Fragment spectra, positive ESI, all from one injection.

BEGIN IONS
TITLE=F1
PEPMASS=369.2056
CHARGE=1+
369.2061 999 precursor
351.1954 654 C23H27O3+ (loss of H2O)
323.2003 563
309.1848 547
333.1851 280 C23H25O2+ (loss of 2 H2O)
291.1746 254 C21H23O+ (loss of C2H6O3)
305.1905 246 C22H25O+ (loss of CH2O2 + H2O)
181.1013 183 C14H13+
263.1794 144 C20H23+
173.0963 124 C12H13O+
207.1165 124
223.1479 119
227.1073 112 C15H15O2+
249.1642 112 C19H21+
END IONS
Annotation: Ion formula C23H29O4+; adduct and structure open. (p = 1.00). RT 3.4 min.

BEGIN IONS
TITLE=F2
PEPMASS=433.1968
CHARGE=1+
266.1026 999 C13H16NO5+
166.0865 706 C9H12NO2+
294.0974 559 C14H16NO6+
433.1984 362 precursor
248.0918 243 C13H14NO4+
206.0814 223 C11H12NO3+
220.0970 215 C12H14NO3+
290.1023 208 C15H16NO5+
101.0238 208 C4H5O3+
308.1130 185 C15H18NO6+
148.0761 153 C9H10NO+
180.1020 153 C10H14NO2+
124.0758 152 C7H10NO+
138.0915 142 C8H12NO+
END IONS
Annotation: Ion formula C22H29N2O7+; adduct and structure open. (p = 0.98). RT 3.5 min.

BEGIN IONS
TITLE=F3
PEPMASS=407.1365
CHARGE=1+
286.0267 999
318.0529 424 C16H13ClNO4+ (loss of C4H11NO)
407.1370 165 precursor
346.0843 156 C18H17ClNO4+ (piece *Cc1nc(C)c(C(=O)OC)c(-c2ccccc2Cl)c1C(=O)OCC)
364.0948 102 C18H19ClNO5+ (loss of C2H5N)
258.0319 93
END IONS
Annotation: [M+H]+ of Amlodipine metabolite M9 (C20H23ClN2O5); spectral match. O=C(OC)c1c(C)nc(COCCN)c(C(=O)OCC)c1-c1ccccc1Cl. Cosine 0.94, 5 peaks. RT 3.5 min.

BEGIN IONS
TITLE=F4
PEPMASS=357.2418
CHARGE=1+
357.2416 999 precursor
339.2321 830 C23H31O2+ (loss of H2O)
297.1862 326 C20H25O2+ (loss of C3H8O)
159.1170 278 C12H15+
215.1437 253 C15H19O+
297.2225 234 C21H29O+ (loss of C2H4O2)
315.1965 205 C20H27O3+ (loss of C3H6)
95.0860 199 C7H11+
145.1012 179 C11H13+
83.0862 179 C6H11+
197.1324 179 C15H17+
187.1488 178 C14H19+
321.2206 178
237.1644 169 C18H21+
END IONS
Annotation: Ion formula C23H33O3+; adduct and structure open. (p = 0.93). RT 3.5 min.

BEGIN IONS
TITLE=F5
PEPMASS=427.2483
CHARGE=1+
409.2378 999 C26H33O4+ (loss of H2O)
427.2487 790 precursor
213.1276 741 C15H17O+
367.2270 479 C24H31O3+ (loss of C2H4O2)
391.2271 431 C26H31O3+ (loss of 2 H2O)
349.2166 369 C24H29O2+ (loss of C2H6O3)
171.1167 360 C13H15+
231.1380 346 C15H19O2+
381.2425 326 C25H33O3+ (loss of CH2O2)
339.2316 320
363.2321 263 C25H31O2+ (loss of CH2O2 + H2O)
121.1014 200 C9H13+
225.1278 190 C16H17O+
133.1014 180 C10H13+
END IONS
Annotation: Ion formula C26H35O5+; adduct and structure open. (p = 1.00). RT 3.5 min.

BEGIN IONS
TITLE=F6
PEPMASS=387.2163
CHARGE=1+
369.2064 999 C23H29O4+ (loss of H2O)
327.1949 856
309.1848 786 C21H25O2+ (loss of C2H6O3)
387.2163 768 precursor
351.1951 661
341.2117 470 C22H29O3+ (loss of CH2O2)
323.2008 454 C22H27O2+ (loss of CH2O2 + H2O)
291.1740 349
199.1119 319 C14H15O+
305.1909 272 C22H25O+ (loss of CH6O4)
267.1748 244 C19H23O+
281.1901 231 C20H25O+
333.1848 222
83.0862 208 C6H11+
END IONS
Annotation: Ion formula C23H31O5+; adduct and structure open. (p = 1.00). RT 3.5 min.

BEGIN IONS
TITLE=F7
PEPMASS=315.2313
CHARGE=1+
187.1483 999 C14H19+
145.1013 630 C11H13+
159.1170 472 C12H15+
315.2321 385 precursor
201.1640 358 C15H21+
173.1328 234 C13H17+
161.1326 207 C12H17+
213.1640 201 C16H21+
215.1796 193 C16H23+
171.1170 190 C13H15+
83.0861 168 C6H11+
157.1013 142 C12H13+
255.1745 142 C18H23O+ (loss of C3H8O)
273.1851 137 C18H25O2+ (loss of C3H6)
END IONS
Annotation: Ion formula C21H31O2+; adduct and structure open. (p = 0.99). RT 3.4 min.

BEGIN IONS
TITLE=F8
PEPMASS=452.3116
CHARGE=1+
452.3123 999 precursor
110.0717 529 C5H8N3+
156.0770 252 C6H10N3O2+
406.3068 171 C23H40N3O3+ (loss of CH2O2)
95.0610 68 C5H7N2+
112.0872 47
83.0611 43 C4H7N2+
408.3231 30
126.0917 25
83.0863 20
180.1021 19
END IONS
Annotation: Level 3: related to FA 14:1 amide of histidine, with +C4H8O2 (+88.0524 Da). So [M+H]+ of C24H41N3O5. The scaffold is a hypothesis. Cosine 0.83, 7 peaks. RT 3.5 min.

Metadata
Source: Homo sapiens
Mass spectrometer: Q Exactive
Extract: methanol-water (1:1)
Treatment: anti-inflammatory diet
Material: feces
Clinical group: rheumatoid arthritis
Time: visit T1
Method: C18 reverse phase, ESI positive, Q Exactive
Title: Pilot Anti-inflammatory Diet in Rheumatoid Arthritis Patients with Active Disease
